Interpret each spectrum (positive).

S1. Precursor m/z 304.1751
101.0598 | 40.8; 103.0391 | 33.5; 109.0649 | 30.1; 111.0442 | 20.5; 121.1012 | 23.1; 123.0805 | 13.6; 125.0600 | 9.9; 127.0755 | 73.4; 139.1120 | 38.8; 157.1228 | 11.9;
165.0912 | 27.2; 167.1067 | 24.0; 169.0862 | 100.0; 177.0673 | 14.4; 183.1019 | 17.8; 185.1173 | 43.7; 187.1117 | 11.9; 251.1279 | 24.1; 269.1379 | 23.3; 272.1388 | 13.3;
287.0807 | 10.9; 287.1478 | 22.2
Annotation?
Assigned ions: 185.1173 C10H17O3+, 169.0862 C9H13O3+, 139.1120 C9H15O+, 127.0755 C7H11O2+, 103.0391 C4H7O3+, 101.0598 C5H9O2+. C14H26NO6+; most likely C14H22O6 as [M+NH4]+. No structure assigned. Observed at 214 s.

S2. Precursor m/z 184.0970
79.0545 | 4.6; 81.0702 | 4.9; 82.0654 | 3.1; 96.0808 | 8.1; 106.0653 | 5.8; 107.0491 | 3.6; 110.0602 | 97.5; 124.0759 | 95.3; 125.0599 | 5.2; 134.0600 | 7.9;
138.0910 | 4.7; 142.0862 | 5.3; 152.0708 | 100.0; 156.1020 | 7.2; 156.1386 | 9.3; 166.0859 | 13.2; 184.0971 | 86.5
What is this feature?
C9H14NO3+; most likely C9H13NO3 as [M+H]+. No structure assigned. Observed at 215 s.

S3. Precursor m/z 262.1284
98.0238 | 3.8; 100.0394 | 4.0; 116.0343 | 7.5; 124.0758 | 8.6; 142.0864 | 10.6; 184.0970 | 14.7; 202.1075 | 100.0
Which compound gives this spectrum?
Fragments: 202.1075 C9H16NO4+, 184.0970 C9H14NO3+, 142.0864 C7H12NO2+, 124.0758 C7H10NO+. C11H20NO6+; most likely C11H19NO6 as [M+H]+. No structure assigned. Observed at 216 s.
Candidates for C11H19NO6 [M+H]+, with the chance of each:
  CC(=O)OCC(C)(C)C(O)C(=O)NCCC(=O)O (in silico) (0.12)
  CC(=O)OC(=O)CCNC(=O)C(O)C(C)(C)CO (0.05)
  none of these (0.83)

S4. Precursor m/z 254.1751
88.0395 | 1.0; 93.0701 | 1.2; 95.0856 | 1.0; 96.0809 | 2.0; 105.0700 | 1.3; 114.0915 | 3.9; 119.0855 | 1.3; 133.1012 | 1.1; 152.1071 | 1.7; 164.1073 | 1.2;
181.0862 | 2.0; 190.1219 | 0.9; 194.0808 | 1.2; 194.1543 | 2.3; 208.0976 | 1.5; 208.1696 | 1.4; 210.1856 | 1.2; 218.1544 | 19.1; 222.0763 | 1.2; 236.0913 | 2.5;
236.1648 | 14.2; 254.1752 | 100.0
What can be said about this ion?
C14H24NO3+; most likely C14H23NO3 as [M+H]+. No structure assigned. Observed at 216 s.

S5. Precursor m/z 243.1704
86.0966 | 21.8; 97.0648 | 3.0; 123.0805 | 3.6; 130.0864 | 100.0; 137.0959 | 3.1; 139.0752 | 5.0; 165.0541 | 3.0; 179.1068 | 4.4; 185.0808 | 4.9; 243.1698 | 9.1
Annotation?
C12H23N2O3+; most likely C12H22N2O3 as [M+H]+. No structure assigned. Class: Carboxylic acids and derivatives. Observed at 217 s.

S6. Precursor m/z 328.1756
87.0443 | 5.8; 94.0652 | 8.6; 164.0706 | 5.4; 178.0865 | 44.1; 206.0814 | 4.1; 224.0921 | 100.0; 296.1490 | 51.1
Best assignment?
Ion formula probably C16H26NO6+. Observed at 217 s.

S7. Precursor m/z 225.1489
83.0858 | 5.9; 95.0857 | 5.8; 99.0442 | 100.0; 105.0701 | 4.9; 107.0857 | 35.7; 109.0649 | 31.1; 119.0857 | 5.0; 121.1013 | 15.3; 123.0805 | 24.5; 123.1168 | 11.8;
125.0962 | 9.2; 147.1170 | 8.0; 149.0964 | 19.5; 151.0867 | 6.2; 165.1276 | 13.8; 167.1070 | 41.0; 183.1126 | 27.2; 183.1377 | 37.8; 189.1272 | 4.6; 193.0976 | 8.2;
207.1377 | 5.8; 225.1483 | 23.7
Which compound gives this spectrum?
Fragment formulas: 183.1377 C11H19O2+, 167.1070 C10H15O2+, 107.0857 C8H11+, 99.0442 C5H7O2+. Composition C13H21O3+; not identified further. Observed at 219 s.

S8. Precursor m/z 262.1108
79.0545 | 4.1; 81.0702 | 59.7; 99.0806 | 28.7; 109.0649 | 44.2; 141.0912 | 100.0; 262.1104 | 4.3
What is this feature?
Composition C11H20NO4S+; not identified further. Class: Carboxylic acids and derivatives. Observed at 220 s.

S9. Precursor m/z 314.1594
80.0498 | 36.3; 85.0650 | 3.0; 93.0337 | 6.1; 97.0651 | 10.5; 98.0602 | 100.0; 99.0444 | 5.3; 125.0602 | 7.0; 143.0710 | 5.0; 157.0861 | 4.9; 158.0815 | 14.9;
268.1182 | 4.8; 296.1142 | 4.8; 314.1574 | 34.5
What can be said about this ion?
Composition C15H24NO6+; not identified further. Observed at 221 s.

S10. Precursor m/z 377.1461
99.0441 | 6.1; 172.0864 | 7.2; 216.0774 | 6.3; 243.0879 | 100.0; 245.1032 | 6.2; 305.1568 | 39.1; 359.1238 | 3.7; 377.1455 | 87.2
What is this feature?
Riboflavin, Cc1cc2nc3c(=O)[nH]c(=O)nc-3n(CC(O)C(O)C(O)CO)c2cc1C or a close isomer (C17H20N4O6, [M+H]+). Class: Pteridines and derivatives. Observed at 224 s.
Candidates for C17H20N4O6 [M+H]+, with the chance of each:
  Riboflavin, Cc1cc2nc3c(=O)[nH]c(=O)nc-3n(CC(O)C(O)C(O)CO)c2cc1C (0.43)
  Cc1cc2nc3[nH]c(=O)n(CC(O)C(O)C(O)CO)c(=O)c3nc2cc1C (0.08)
  Cc1cccc2c1nc1c(=O)n(C)c(=O)nc-1n2CC(O)C(O)C(O)CO (0.06)
  Cc1cc2nc(-c3nnco3)c(=O)n(CC(O)C(O)C(O)CO)c2cc1C (0.05)
  none of these (0.38)

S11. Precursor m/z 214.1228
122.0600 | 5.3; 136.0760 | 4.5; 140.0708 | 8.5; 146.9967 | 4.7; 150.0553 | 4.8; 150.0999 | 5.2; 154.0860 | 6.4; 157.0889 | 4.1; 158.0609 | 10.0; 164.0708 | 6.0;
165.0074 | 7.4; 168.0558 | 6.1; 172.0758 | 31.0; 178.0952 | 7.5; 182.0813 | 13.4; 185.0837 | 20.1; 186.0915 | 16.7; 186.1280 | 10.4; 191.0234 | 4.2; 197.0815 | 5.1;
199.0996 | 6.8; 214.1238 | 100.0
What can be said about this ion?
Fragments: 186.1280 C13H16N+, 186.0915 C12H12NO+, 172.0758 C11H10NO+. Composition C14H16NO+; not identified further. Observed at 224 s.
Candidates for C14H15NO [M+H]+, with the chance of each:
  5,6,7,8,9,10-hexahydrocyclohepta[b]quinolin-11-one, O=c1c2c([nH]c3ccccc13)CCCCC2 (0.20)
  5-methyl-2,3,4,10-tetrahydro-1H-acridin-9-one, Cc1cccc2c(=O)c3c([nH]c12)CCCC3 (0.08)
  none of these (0.72)

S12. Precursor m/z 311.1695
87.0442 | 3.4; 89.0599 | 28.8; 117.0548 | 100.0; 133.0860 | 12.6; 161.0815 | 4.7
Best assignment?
Composition C13H27O8+; not identified further. Class: Carboxylic acids and derivatives. Observed at 225 s.

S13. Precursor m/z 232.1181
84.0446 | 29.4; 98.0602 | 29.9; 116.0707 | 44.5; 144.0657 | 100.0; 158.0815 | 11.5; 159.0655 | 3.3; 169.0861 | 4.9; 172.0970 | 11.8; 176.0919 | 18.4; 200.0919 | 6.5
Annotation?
Fragment formulas: 176.0919 C7H14NO4+, 172.0970 C8H14NO3+, 144.0657 C6H10NO3+, 116.0707 C5H10NO2+, 98.0602 C5H8NO+, 84.0446 C4H6NO+. C10H18NO5+; most likely C10H17NO5 as [M+H]+. No structure assigned. Observed at 225 s.

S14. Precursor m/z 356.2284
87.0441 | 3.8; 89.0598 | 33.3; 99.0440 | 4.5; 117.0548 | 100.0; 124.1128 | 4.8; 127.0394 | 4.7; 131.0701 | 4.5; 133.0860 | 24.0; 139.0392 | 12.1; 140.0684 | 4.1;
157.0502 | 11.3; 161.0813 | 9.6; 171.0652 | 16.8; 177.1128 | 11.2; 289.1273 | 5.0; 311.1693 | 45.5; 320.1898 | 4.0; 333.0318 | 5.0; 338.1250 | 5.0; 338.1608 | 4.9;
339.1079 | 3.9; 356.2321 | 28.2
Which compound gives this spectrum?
C15H34NO8+; most likely C15H30O8 as [M+NH4]+. No structure assigned. Observed at 226 s.

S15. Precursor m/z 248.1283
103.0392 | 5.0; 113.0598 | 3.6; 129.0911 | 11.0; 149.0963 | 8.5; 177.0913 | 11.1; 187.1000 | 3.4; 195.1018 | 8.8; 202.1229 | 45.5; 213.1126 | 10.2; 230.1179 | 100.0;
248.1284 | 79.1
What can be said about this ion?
C14H18NO3+; most likely C14H17NO3 as [M+H]+. No structure assigned. Observed at 226 s.

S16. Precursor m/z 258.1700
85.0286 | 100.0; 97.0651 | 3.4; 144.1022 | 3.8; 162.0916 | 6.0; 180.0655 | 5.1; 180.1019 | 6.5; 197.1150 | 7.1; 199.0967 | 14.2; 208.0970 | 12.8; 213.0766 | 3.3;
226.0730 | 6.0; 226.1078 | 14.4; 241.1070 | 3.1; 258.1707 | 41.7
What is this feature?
Fragment formulas: 199.0967 C10H15O4+, 180.1019 C10H14NO2+, 162.0916 C10H12NO+, 85.0286 C4H5O2+. Level 3: CAR 6:1 | C13H23NO4 | [M+H]+. Observed at 227 s.

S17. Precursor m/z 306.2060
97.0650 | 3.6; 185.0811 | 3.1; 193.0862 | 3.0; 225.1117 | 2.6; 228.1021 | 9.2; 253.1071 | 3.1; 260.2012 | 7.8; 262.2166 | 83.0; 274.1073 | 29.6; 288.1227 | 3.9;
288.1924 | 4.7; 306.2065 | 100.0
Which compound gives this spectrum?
Composition C18H28NO3+; not identified further. Observed at 229 s.

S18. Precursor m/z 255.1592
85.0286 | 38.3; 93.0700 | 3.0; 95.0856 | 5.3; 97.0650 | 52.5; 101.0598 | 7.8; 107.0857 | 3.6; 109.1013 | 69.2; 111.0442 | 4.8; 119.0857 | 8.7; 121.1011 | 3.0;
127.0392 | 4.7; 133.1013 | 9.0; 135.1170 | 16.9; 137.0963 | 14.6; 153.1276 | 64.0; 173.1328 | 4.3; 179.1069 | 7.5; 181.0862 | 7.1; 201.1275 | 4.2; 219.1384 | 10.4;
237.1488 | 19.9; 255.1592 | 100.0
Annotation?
Composition C14H23O4+; not identified further. Observed at 233 s.

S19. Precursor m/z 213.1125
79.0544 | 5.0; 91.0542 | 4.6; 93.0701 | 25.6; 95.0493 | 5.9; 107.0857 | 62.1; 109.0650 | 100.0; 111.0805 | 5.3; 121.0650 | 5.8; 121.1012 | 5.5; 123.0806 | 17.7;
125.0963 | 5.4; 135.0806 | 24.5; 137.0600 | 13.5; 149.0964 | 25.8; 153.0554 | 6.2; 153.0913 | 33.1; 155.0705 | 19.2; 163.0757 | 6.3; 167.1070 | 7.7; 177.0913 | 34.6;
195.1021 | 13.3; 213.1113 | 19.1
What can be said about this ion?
Peaks explained: 109.0650 C7H9O+, 107.0857 C8H11+. Composition C11H17O4+; not identified further. Observed at 234 s.

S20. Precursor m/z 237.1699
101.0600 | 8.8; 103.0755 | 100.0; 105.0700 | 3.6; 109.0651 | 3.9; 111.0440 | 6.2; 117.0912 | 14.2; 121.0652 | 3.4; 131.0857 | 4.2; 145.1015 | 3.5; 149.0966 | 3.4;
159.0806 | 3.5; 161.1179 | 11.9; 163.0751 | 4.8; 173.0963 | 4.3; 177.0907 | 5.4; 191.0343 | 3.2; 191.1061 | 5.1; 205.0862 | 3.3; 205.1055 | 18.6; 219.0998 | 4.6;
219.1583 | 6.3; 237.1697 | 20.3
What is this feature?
C11H25O5+; most likely C11H24O5 as [M+H]+. No structure assigned. Class: Organooxygen compounds. Observed at 235 s.

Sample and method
Species: Pseudo-nitzschia delicatissima
MS platform: Q-Exactive
Extract: unfiltered
Material: culture dissolved organic matter
Data set: Pseudonitzschia Metabolomes
